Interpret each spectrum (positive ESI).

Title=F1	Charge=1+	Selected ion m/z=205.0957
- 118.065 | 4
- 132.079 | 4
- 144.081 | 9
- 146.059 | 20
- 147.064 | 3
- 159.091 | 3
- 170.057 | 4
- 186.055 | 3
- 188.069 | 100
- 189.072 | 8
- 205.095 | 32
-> Neutral formula C11H12N2O2 ([M+H]+); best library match Tryptophan, SMILES NC(Cc1c[nH]c2ccccc12)C(=O)O. Alternative with the same formula: O=C(O)CNCc1c[nH]c2ccccc12. Class: Organoheterocyclic compounds > Indoles and derivatives. Retention 109 s.
Fragment ions: 205.095 precursor; 188.069 C11H10NO2+ (loss of NH3); 159.091 C10H11N2+ (loss of CH2O2); 146.059 C9H8NO+ (loss of C2H5NO); 118.065 C8H8N+ (loss of C3H5NO2)

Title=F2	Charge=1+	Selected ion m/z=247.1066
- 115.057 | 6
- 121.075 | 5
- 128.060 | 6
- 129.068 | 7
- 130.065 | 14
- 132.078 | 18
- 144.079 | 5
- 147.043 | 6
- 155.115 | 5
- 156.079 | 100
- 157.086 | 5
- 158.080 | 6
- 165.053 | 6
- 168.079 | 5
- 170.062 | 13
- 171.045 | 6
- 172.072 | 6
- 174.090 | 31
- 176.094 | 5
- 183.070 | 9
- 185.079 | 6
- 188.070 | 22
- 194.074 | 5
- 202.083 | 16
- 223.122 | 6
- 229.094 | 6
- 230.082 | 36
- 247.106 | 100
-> Composition C13H15N2O3+; not identified further. Confidence 0.96. Retention 121 s.
Fragment ions: 247.106 precursor; 188.070 C11H10NO2+ (loss of C2H5NO); 174.090 C11H12NO+ (loss of C2H3NO2); 168.079 C12H10N+ (loss of CH5NO3); 165.053 C9H9O3+ (loss of C4H6N2); 158.080 C7H12NO3+ (loss of C6H3N); 156.079 C11H10N+ (loss of C2H5NO3); 147.043 C9H7O2+; 144.079 C10H10N+; 130.065 C9H8N+; 129.068 C10H9+; 121.075 C7H9N2+

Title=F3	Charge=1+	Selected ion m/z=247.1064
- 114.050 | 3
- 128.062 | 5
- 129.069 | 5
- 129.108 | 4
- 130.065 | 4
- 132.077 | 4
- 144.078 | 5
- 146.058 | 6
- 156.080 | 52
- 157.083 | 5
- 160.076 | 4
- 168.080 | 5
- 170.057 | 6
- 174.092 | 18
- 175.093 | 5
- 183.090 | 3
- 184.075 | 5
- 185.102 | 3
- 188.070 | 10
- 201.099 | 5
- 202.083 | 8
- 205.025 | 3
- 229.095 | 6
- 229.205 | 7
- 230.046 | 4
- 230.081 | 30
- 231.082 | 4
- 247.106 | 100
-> Ion C13H15N2O3+, likely [M+H]+ of C13H14N2O3; structure open. Confidence 0.92. Retention 121 s.
Fragment ions: 247.106 precursor; 230.081 C13H12NO3+ (loss of NH3); 229.095 C13H13N2O2+ (loss of H2O); 188.070 C11H10NO2+ (loss of C2H5NO); 184.075 C12H10NO+ (loss of CH5NO2); 183.090 C12H11N2+ (loss of CH2O2 + H2O); 168.080 C12H10N+ (loss of CH5NO3); 156.080 C11H10N+ (loss of C2H5NO3); 130.065 C9H8N+; 129.069 C10H9+
Ranked candidates for C13H14N2O3 [M+H]+: O=C(O)C1Cc2c([nH]c3ccccc23)C(CO)N1: 0.43; 2-amino-5-(1H-indol-3-yl)-4-oxopentanoic acid, NC(CC(=O)Cc1c[nH]c2ccccc12)C(=O)O: 0.04; not listed: 0.53

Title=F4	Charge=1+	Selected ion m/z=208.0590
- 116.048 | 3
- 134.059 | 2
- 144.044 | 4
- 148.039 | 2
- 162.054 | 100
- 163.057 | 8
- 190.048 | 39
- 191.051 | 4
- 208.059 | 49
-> Composition C10H10NO4+; not identified further. Confidence 1.00. Retention 127 s.
Fragment ions: 208.059 precursor; 190.048 C10H8NO3+ (loss of H2O); 162.054 C9H8NO2+ (loss of CH2O2)

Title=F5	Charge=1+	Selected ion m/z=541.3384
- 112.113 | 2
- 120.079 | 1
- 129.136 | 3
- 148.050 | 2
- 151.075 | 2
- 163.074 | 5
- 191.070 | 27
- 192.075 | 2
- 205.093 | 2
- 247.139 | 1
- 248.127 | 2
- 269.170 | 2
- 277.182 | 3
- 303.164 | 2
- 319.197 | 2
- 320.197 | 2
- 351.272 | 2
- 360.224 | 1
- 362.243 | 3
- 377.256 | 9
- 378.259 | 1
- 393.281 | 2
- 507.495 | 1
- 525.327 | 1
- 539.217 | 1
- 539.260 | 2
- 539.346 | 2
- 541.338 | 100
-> Ion C30H45N4O5+, likely [M+H]+ of C30H44N4O5; structure open. Confidence 0.91. Retention 145 s.
Fragment ions: 541.338 precursor; 377.256 C25H33N2O+; 362.243 C20H32N3O3+; 360.224 C20H30N3O3+; 351.272 C19H35N4O2+; 319.197 C13H27N4O5+; 303.164 C12H23N4O5+; 248.127 C14H18NO3+; 247.139 C9H19N4O4+; 205.093 C6H13N4O4+; 191.070 C11H11O3+; 163.074 C10H11O2+; 151.075 C9H11O2+; 148.050 C7H6N3O+; 120.079 C8H10N+

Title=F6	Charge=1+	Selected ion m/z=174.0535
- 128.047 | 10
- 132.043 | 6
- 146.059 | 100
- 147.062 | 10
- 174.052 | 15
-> Composition C10H8NO2+; not identified further. Confidence 0.99. Retention 148 s.
Fragment ions: 174.052 precursor; 146.059 C9H8NO+ (loss of CO); 132.043 C8H6NO+ (loss of C2H2O)
Ranked candidates: N-Phenylmaleimide, O=C1C=CC(=O)N1c1ccccc1 as [M+H]+: 0.09; (2-oxo-2,3-dihydro-1H-indol-3-yl)acetic acid, O=C(O)CC1C(O)=Nc2ccccc21 as [M+H-H2O]+: 0.06; not listed: 0.85

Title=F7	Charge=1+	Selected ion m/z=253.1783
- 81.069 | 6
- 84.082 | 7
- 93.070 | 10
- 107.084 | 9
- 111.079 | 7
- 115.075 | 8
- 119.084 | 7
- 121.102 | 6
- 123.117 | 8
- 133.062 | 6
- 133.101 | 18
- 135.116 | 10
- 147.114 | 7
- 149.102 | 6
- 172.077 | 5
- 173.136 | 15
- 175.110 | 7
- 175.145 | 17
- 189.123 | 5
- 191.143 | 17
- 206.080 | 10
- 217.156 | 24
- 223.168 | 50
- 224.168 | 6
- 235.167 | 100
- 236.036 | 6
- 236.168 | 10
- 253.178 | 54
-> Composition C15H25O3+; not identified further. Confidence 0.99. Retention 156 s.
Fragment ions: 253.178 precursor; 235.167 C15H23O2+ (loss of H2O); 223.168 C14H23O2+ (loss of CH2O); 217.156 C15H21O+ (loss of 2 H2O); 191.143 C13H19O+ (loss of C2H6O2); 175.110 C12H15O+ (loss of C3H10O2); 135.116 C10H15+; 133.101 C10H13+; 123.117 C9H15+; 119.084 C9H11+; 115.075 C6H11O2+; 93.070 C7H9+; 81.069 C6H9+

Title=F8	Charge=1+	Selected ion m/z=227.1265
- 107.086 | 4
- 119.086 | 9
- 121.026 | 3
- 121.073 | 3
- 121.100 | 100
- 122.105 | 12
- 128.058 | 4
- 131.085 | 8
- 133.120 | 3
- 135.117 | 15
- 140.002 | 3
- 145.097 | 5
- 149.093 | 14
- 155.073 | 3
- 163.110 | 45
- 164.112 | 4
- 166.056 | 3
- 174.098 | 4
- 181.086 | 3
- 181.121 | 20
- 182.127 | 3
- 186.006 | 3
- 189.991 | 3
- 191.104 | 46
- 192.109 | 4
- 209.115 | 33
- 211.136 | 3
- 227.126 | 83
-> Ion C12H19O4+, likely [M+H]+ of C12H18O4; structure open. Confidence 0.91. Retention 158 s.
Fragment ions: 227.126 precursor; 209.115 C12H17O3+ (loss of H2O); 181.121 C11H17O2+ (loss of CH2O2); 163.110 C11H15O+ (loss of CH2O2 + H2O); 135.117 C10H15+ (loss of C2H4O4); 131.085 C10H11+ (loss of C2H8O4); 121.100 C9H13+; 107.086 C8H11+
Ranked candidates for C12H18O4 [M+H]+: O=C(O)CC1CCC2C(CC(=O)O)CCC12: 0.12; 2-[3-(carboxymethyl)-2-bicyclo[2.2.2]octanyl]acetic acid, O=C(O)CC1C2CCC(CC2)C1CC(=O)O: 0.06; not listed: 0.82

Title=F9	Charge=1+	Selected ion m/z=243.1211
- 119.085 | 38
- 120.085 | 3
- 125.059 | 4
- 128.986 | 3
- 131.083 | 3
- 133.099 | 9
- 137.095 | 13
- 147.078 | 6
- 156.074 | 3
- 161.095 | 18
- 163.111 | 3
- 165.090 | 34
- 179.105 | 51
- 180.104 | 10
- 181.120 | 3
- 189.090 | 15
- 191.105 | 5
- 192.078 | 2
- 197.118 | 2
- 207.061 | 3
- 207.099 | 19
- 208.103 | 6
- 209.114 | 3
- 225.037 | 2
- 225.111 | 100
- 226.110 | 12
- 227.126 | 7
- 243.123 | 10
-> Ion C12H19O5+, likely [M+H]+ of C12H18O5; structure open. Confidence 0.97. Retention 162 s.
Fragment ions: 243.123 precursor; 225.111 C12H17O4+ (loss of H2O); 189.090 C12H13O2+ (loss of 3 H2O); 179.105 C11H15O2+ (loss of CH2O2 + H2O); 165.090 C10H13O2+ (loss of C2H6O3); 161.095 C11H13O+ (loss of CH6O4); 137.095 C9H13O+; 119.085 C9H11+
Ranked candidates for C12H18O5 [M+H]+: O=C(O)CCC12CCCCC1(O)OC(=O)CC2: 0.10; O=C(O)CCC1(CCC(=O)O)CCCCC1=O: 0.09; O=C(O)CCCCC1C(=O)CCC1CC(=O)O (in silico): 0.07; CC1CCC(CC(=O)O)C(CCC(=O)O)C1=O: 0.05; 3-[3-(2-carboxyethyl)-2-oxocyclohexyl]propanoic acid, O=C(O)CCC1CCCC(CCC(=O)O)C1=O: 0.04; not listed: 0.65

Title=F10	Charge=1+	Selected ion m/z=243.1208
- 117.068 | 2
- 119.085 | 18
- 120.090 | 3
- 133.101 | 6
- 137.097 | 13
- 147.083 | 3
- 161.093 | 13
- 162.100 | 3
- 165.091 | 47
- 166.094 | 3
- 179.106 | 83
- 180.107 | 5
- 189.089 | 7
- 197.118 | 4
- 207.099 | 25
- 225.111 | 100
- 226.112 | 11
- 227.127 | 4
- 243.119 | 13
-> Ion C12H19O5+, likely [M+H]+ of C12H18O5; structure open. Confidence 0.99. Retention 163 s.
Fragment ions: 243.119 precursor; 225.111 C12H17O4+ (loss of H2O); 207.099 C12H15O3+ (loss of 2 H2O); 189.089 C12H13O2+ (loss of 3 H2O); 179.106 C11H15O2+ (loss of CH2O2 + H2O); 165.091 C10H13O2+ (loss of C2H6O3); 133.101 C10H13+; 119.085 C9H11+
Ranked candidates for C12H18O5 [M+H]+: O=C(O)CCC12CCCCC1(O)OC(=O)CC2: 0.10; O=C(O)CCC1(CCC(=O)O)CCCCC1=O: 0.09; O=C(O)CCCCC1C(=O)CCC1CC(=O)O (in silico): 0.07; CC1CCC(CC(=O)O)C(CCC(=O)O)C1=O: 0.05; 3-[3-(2-carboxyethyl)-2-oxocyclohexyl]propanoic acid, O=C(O)CCC1CCCC(CCC(=O)O)C1=O: 0.04; not listed: 0.65

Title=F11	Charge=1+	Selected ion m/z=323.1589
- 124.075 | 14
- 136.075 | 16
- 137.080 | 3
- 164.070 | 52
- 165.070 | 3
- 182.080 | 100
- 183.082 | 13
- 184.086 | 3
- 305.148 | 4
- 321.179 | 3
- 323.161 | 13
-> Best ion formula, uncertain: C16H23N2O5+. Confidence 0.51. Retention 169 s.
Fragment ions: 323.161 precursor; 182.080 C9H12NO3+; 164.070 C9H10NO2+; 136.075 C8H10NO+; 124.075 C7H10NO+

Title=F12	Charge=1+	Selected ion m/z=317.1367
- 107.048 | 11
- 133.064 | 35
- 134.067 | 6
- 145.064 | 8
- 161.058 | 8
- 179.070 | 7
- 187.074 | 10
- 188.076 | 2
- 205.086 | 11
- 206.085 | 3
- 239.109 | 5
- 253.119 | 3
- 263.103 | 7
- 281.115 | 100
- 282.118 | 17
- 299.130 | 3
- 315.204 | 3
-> Ion C18H21O5+, likely [M+H]+ of C18H20O5; structure open. Confidence 0.99. Retention 195 s.
Fragment ions: 281.115 C18H17O3+ (loss of 2 H2O); 205.086 C12H13O3+; 187.074 C12H11O2+; 161.058 C10H9O2+; 145.064 C10H9O+; 133.064 C9H9O+; 107.048 C7H7O+

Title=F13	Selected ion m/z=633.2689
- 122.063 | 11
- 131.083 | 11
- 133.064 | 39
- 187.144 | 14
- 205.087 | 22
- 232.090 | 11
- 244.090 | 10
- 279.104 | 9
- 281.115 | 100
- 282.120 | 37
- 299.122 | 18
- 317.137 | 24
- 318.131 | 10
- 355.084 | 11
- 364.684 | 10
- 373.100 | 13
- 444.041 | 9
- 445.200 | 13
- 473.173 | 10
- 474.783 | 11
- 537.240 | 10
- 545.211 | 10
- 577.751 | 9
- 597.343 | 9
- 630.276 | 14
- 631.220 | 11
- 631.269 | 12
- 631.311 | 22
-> Not annotated. Retention 196 s.

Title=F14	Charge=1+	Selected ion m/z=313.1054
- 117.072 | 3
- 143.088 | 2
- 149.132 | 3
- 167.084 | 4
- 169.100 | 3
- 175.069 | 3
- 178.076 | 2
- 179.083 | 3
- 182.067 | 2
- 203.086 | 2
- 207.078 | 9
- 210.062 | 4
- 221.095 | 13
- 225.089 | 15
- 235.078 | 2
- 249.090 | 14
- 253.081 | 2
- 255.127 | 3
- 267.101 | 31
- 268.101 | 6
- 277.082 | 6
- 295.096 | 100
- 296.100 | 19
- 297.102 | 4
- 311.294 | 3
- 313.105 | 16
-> Composition C18H17O5+; not identified further. Confidence 1.00. Retention 206 s.
Fragment ions: 313.105 precursor; 295.096 C18H15O4+ (loss of H2O); 267.101 C17H15O3+ (loss of CH2O2); 249.090 C17H13O2+ (loss of CH2O2 + H2O); 225.089 C15H13O2+ (loss of C3H4O3); 221.095 C16H13O+ (loss of C2H4O4); 207.078 C15H11O+; 167.084 C13H11+

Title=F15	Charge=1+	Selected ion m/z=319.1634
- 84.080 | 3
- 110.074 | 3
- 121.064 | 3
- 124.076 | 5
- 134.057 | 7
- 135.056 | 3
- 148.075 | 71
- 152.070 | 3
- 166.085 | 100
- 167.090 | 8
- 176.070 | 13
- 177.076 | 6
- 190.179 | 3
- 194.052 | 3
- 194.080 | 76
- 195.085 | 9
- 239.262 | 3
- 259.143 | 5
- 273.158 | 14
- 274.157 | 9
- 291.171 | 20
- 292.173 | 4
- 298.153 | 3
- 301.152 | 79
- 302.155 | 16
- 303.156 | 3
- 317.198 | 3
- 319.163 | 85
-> Ion C17H23N2O4+, likely [M+H]+ of C17H22N2O4; structure open. Confidence 0.94. Retention 216 s.
Fragment ions: 319.163 precursor; 301.152 C17H21N2O3+ (loss of H2O); 273.158 C16H21N2O2+ (loss of CH2O2); 259.143 C15H19N2O2+ (loss of C2H4O2); 194.080 C10H12NO3+; 176.070 C10H10NO2+; 166.085 C9H12NO2+; 148.075 C9H10NO+

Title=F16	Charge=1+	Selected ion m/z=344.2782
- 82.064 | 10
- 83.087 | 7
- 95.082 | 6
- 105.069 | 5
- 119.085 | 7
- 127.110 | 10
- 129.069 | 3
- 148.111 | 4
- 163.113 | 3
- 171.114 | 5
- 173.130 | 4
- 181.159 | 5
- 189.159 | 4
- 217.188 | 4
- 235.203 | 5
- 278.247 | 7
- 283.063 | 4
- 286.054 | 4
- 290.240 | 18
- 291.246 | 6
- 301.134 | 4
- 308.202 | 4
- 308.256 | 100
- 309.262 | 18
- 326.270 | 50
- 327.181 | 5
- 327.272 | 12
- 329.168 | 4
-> Composition C19H38NO4+; not identified further. Confidence 0.99. Retention 246 s.
Fragment ions: 308.256 C19H34NO2+ (loss of 2 H2O); 278.247 C18H32NO+ (loss of CH6O3); 235.203 C16H27O+; 127.110 C8H15O+; 119.085 C9H11+; 105.069 C8H9+; 82.064 C5H8N+

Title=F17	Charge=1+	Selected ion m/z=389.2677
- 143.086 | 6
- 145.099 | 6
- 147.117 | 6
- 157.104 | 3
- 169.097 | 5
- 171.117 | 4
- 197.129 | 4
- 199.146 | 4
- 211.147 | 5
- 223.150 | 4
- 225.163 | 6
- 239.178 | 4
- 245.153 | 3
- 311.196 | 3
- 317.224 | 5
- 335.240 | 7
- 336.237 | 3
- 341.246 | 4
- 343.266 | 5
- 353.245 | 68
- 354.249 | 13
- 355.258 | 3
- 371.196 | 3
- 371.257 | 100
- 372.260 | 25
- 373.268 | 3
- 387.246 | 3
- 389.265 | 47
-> Composition C24H37O4+; not identified further. Confidence 1.00. Retention 255 s.
Fragment ions: 389.265 precursor; 371.257 C24H35O3+ (loss of H2O); 353.245 C24H33O2+ (loss of 2 H2O); 317.224 C24H29+ (loss of H8O4); 225.163 C17H21+; 211.147 C16H19+
Ranked candidates: 3beta-Hydroxy-11-oxo-5beta-chol-8-en-24-oic Acid, CC(CCC(=O)O)C1CCC2C3=C(C(=O)CC21C)C1(C)CCC(O)CC1CC3 as [M+H]+: 0.04; 3,12-Diketocholanic acid, CC(CCC(=O)O)C1CCC2C3CCC4CC(=O)CCC4(C)C3CC(=O)C12C as [M+H]+: 0.04; 3beta,7alpha,12alpha-Trihydroxychol-5-en-24-oic Acid, CC(CCC(=O)O)C1CCC2C3C(O)C=C4CC(O)CCC4(C)C3CC(O)C12C as [M+H-H2O]+: 0.03; not listed: 0.89

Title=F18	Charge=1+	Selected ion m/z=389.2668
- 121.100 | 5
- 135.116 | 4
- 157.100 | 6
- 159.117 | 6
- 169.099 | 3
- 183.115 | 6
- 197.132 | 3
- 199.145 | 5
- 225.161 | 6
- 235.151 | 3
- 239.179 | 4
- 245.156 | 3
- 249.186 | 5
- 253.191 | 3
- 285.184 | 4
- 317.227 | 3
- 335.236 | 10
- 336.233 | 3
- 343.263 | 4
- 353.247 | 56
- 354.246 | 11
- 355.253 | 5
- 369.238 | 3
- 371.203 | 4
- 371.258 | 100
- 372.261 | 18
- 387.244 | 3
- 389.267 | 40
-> Composition C24H37O4+; not identified further. Class: Steroids and steroid derivatives. Confidence 1.00. Retention 257 s.
Fragment ions: 389.267 precursor; 371.258 C24H35O3+ (loss of H2O); 353.247 C24H33O2+ (loss of 2 H2O); 335.236 C24H31O+ (loss of 3 H2O); 225.161 C17H21+; 183.115 C14H15+; 159.117 C12H15+; 157.100 C12H13+; 121.100 C9H13+

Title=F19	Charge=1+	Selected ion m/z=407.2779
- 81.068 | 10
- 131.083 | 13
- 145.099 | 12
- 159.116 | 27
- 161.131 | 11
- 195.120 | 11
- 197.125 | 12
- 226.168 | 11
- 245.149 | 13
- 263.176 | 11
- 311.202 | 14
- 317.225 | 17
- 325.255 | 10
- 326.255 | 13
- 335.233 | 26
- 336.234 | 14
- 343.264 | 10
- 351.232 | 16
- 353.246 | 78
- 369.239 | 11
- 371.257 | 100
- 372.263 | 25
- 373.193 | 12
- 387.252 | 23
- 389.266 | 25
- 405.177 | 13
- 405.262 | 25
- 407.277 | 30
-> Composition C24H39O5+; not identified further. Class: Steroids and steroid derivatives. Confidence 1.00. Retention 257 s.
Fragment ions: 407.277 precursor; 389.266 C24H37O4+ (loss of H2O); 371.257 C24H35O3+ (loss of 2 H2O); 353.246 C24H33O2+ (loss of 3 H2O); 335.233 C24H31O+ (loss of H8O4); 317.225 C24H29+ (loss of H10O5); 161.131 C12H17+; 159.116 C12H15+

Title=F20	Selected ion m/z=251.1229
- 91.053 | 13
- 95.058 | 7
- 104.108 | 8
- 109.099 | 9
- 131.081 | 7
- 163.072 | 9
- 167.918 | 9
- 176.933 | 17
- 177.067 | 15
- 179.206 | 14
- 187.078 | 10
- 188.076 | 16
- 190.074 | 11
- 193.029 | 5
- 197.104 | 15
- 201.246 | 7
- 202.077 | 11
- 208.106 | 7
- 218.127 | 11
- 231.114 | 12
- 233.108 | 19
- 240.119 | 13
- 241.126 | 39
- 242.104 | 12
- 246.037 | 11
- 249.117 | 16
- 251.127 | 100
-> No confident match or formula. Retention 258 s.

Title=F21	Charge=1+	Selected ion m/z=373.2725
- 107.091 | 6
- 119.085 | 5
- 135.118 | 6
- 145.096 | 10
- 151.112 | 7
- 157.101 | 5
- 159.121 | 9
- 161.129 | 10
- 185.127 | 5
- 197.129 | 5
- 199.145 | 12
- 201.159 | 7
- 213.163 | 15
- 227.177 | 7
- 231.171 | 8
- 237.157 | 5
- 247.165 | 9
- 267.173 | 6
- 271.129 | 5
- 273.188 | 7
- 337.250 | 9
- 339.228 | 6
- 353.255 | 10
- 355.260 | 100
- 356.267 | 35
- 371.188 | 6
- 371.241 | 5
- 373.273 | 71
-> Composition C24H37O3+; not identified further. Class: Steroids and steroid derivatives. Confidence 0.99. Retention 267 s.
Fragment ions: 373.273 precursor; 355.260 C24H35O2+ (loss of H2O); 339.228 C23H31O2+ (loss of CH6O); 337.250 C24H33O+ (loss of 2 H2O); 213.163 C16H21+; 157.101 C12H13+; 119.085 C9H11+

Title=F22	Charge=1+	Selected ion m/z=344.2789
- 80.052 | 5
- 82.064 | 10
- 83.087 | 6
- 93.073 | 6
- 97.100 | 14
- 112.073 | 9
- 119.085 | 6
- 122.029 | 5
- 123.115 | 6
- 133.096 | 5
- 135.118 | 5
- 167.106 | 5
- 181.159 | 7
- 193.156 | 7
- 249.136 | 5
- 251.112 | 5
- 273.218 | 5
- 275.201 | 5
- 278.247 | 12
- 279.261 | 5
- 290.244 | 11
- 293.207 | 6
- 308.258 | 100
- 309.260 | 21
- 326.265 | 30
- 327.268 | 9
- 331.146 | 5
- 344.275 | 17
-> Composition C19H38NO4+; not identified further. Confidence 1.00. Retention 281 s.
Fragment ions: 344.275 precursor; 326.265 C19H36NO3+ (loss of H2O); 308.258 C19H34NO2+ (loss of 2 H2O); 278.247 C18H32NO+ (loss of CH6O3); 167.106 C10H15O2+; 119.085 C9H11+; 97.100 C7H13+; 82.064 C5H8N+

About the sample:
Organism: Mus musculus
Mass spectrometer: maXis
Preparation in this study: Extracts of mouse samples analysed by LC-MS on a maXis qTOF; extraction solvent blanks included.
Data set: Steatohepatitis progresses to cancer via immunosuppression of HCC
